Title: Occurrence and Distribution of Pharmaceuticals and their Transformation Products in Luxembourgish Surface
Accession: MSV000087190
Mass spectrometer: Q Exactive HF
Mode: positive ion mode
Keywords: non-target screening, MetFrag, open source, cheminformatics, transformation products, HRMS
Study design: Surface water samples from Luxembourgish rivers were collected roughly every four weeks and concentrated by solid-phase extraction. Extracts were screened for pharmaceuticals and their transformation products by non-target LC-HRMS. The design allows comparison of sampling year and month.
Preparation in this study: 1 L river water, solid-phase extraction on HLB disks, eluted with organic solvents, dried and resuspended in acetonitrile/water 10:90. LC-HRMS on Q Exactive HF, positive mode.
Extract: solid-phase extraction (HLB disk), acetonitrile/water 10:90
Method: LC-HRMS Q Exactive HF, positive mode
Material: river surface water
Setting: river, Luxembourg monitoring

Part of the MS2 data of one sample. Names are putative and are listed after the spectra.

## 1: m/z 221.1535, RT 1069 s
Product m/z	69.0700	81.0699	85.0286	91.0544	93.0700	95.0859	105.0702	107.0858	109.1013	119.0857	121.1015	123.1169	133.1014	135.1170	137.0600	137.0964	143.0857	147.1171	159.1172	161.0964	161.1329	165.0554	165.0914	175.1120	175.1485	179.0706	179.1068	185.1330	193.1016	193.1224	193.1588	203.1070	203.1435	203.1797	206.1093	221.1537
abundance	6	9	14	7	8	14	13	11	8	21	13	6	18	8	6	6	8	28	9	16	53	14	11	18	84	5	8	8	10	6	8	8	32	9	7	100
annotation	C5H9+ loss of C9H12O2	C6H9+ loss of C8H12O2	C4H5O2+ loss of C10H16	C7H7+ loss of C7H14O2	C7H9+ loss of C7H12O2	C7H11+ loss of C7H10O2	C8H9+ loss of C6H12O2	C8H11+ loss of C6H10O2	C8H13+ loss of C6H8O2	C9H11+ loss of C5H10O2	C9H13+ loss of C5H8O2	C9H15+ loss of C5H6O2	C10H13+ loss of C4H8O2	C10H15+ loss of C4H6O2	C8H9O2+ loss of C6H12	C9H13O+ loss of C5H8O	C11H11+ loss of C3H10O2	C11H15+ loss of C3H6O2	C12H15+ loss of C2H6O2	C11H13O+ loss of C3H8O	C12H17+ loss of C2H4O2	-	C10H13O2+ loss of C4H8	C12H15O+ loss of C2H6O	C13H19+ loss of CH2O2	-	C11H15O2+ loss of C3H6	C14H17+ loss of 2 H2O	-	C12H17O2+ loss of C2H4	C13H21O+ loss of CO	-	C14H19O+ loss of H2O	-	-	precursor
## 2: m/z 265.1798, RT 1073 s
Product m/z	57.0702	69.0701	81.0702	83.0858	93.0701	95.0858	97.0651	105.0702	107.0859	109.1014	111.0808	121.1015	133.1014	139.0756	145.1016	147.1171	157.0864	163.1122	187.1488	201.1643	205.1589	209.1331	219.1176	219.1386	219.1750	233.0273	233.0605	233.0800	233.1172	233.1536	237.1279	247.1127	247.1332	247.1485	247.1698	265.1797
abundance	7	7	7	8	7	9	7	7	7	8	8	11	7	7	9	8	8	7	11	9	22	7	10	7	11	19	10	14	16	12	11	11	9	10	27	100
annotation	C4H9+	C5H9+ loss of C11H16O3	C6H9+ loss of C10H16O3	C6H11+ loss of C10H14O3	C7H9+ loss of C9H16O3	C7H11+ loss of C9H14O3	C6H9O+ loss of C10H16O2	C8H9+ loss of C8H16O3	C8H11+ loss of C8H14O3	C8H13+ loss of C8H12O3	C7H11O+ loss of C9H14O2	C9H13+ loss of C7H12O3	C10H13+ loss of C6H12O3	C8H11O2+ loss of C8H14O	C11H13+ loss of C5H12O3	C11H15+ loss of C5H10O3	C8H13O3+ loss of C8H12	C11H15O+ loss of C5H10O2	C14H19+ loss of C2H6O3	C15H21+ loss of CH2O2 + H2O	C14H21O+ loss of C2H4O2	-	-	C14H19O2+ loss of C2H6O	C15H23O+ loss of CH2O2	-	-	-	-	C15H21O2+ loss of CH4O	-	-	-	-	C16H23O2+ loss of H2O	precursor
## 3: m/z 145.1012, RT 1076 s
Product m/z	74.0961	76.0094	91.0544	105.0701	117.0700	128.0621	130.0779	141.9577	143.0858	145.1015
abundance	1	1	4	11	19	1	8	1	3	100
annotation	-	-	C7H7+ loss of C4H6	C8H9+ loss of C3H4	C9H9+ loss of C2H4	-	C10H10+•	-	-	precursor
## 4: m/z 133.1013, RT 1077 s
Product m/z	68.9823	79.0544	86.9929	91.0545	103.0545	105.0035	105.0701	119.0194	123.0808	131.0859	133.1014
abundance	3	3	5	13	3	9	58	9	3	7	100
annotation	-	C6H7+ loss of C4H6	-	C7H7+ loss of C3H6	C8H7+ loss of C2H6	-	C8H9+ loss of C2H4	-	-	-	precursor
## 5: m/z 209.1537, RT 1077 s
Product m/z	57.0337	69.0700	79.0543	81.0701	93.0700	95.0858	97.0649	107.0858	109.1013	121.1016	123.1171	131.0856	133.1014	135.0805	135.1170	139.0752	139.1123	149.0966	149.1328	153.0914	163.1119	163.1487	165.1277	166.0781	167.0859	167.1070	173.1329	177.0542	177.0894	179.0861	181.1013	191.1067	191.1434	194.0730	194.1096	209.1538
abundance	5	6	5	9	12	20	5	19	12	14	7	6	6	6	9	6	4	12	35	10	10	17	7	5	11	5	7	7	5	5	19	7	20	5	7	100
annotation	C3H5O+ loss of C10H16O	C5H9+ loss of C8H12O2	C6H7+ loss of C7H14O2	C6H9+ loss of C7H12O2	C7H9+ loss of C6H12O2	C7H11+ loss of C6H10O2	C6H9O+ loss of C7H12O	C8H11+ loss of C5H10O2	C8H13+ loss of C5H8O2	C9H13+ loss of C4H8O2	C9H15+ loss of C4H6O2	C10H11+ loss of C3H10O2	C10H13+ loss of C3H8O2	C9H11O+ loss of C4H10O	C10H15+ loss of C3H6O2	C8H11O2+ loss of C5H10	C9H15O+ loss of C4H6O	C10H13O+ loss of C3H8O	C11H17+ loss of C2H4O2	C9H13O2+ loss of C4H8	C11H15O+ loss of C2H6O	C12H19+ loss of CH2O2	C11H17O+ loss of C2H4O	-	-	C10H15O2+ loss of C3H6	C13H17+ loss of 2 H2O	-	-	-	-	-	C13H19O+ loss of H2O	-	-	precursor
## 6: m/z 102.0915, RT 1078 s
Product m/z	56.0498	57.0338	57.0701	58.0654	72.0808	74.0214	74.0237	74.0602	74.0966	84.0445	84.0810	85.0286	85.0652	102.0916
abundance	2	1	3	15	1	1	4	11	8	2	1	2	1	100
annotation	C3H6N+ loss of C2H6O	C3H5O+ loss of C2H7N	C4H9+ loss of CH3NO	C3H8N+ loss of C2H4O	C4H10N+ loss of CH2O	-	-	C3H8NO+ loss of C2H4	C4H12N+ loss of CO	-	C5H10N+ loss of H2O	-	C5H9O+ loss of NH3	precursor
## 7: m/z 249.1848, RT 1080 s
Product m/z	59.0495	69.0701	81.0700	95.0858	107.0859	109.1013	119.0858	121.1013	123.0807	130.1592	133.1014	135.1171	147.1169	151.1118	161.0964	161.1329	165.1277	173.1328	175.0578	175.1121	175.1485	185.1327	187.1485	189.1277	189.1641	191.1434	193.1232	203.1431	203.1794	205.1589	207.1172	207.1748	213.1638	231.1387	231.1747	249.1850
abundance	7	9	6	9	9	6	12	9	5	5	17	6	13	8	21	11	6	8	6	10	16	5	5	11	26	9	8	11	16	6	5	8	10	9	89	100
annotation	C3H7O+ loss of C13H18O	C5H9+ loss of C11H16O2	C6H9+ loss of C10H16O2	C7H11+ loss of C9H14O2	C8H11+ loss of C8H14O2	C8H13+ loss of C8H12O2	C9H11+ loss of C7H14O2	C9H13+ loss of C7H12O2	C8H11O+ loss of C8H14O	-	C10H13+ loss of C6H12O2	C10H15+ loss of C6H10O2	C11H15+ loss of C5H10O2	C10H15O+ loss of C6H10O	C11H13O+ loss of C5H12O	C12H17+ loss of C4H8O2	C11H17O+ loss of C5H8O	C13H17+ loss of C3H8O2	-	C12H15O+ loss of C4H10O	C13H19+ loss of C3H6O2	C14H17+ loss of C2H8O2	C14H19+ loss of C2H6O2	C13H17O+ loss of C3H8O	C14H21+ loss of C2H4O2	C13H19O+ loss of C3H6O	C12H17O2+ loss of C4H8	C14H19O+ loss of C2H6O	C15H23+ loss of CH2O2	C14H21O+ loss of C2H4O	-	C14H23O+ loss of C2H2O	C16H21+ loss of 2 H2O	-	C16H23O+ loss of H2O	precursor
## 8: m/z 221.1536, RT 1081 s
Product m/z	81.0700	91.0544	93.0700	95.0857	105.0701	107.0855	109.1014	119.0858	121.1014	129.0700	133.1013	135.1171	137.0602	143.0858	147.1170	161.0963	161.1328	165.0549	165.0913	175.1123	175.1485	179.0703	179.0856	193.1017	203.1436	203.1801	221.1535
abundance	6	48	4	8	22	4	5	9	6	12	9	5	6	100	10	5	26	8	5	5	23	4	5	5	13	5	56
annotation	C6H9+ loss of C8H12O2	C7H7+ loss of C7H14O2	C7H9+ loss of C7H12O2	C7H11+ loss of C7H10O2	C8H9+ loss of C6H12O2	C8H11+ loss of C6H10O2	C8H13+ loss of C6H8O2	C9H11+ loss of C5H10O2	C9H13+ loss of C5H8O2	-	C10H13+ loss of C4H8O2	C10H15+ loss of C4H6O2	C8H9O2+ loss of C6H12	C11H11+ loss of C3H10O2	C11H15+ loss of C3H6O2	C11H13O+ loss of C3H8O	C12H17+ loss of C2H4O2	-	C10H13O2+ loss of C4H8	C12H15O+ loss of C2H6O	C13H19+ loss of CH2O2	-	-	-	C14H19O+ loss of H2O	-	precursor

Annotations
1 (221.1535): The ion is C14H21O2+.
2 (265.1798): The ion is C16H25O3+.
3 (145.1012): The ion is C11H13+. Estimated probability 1.00.
4 (133.1013): The ion is C10H13+.
5 (209.1537): The ion is C13H21O2+.
6 (102.0915): The ion is C5H12NO+. Estimated probability 1.00.
7 (249.1848): C16H25O2+; most likely C16H24O2 as [M+H]+. No structure assigned.
8 (221.1536): The ion is C14H21O2+. Estimated probability 1.00.
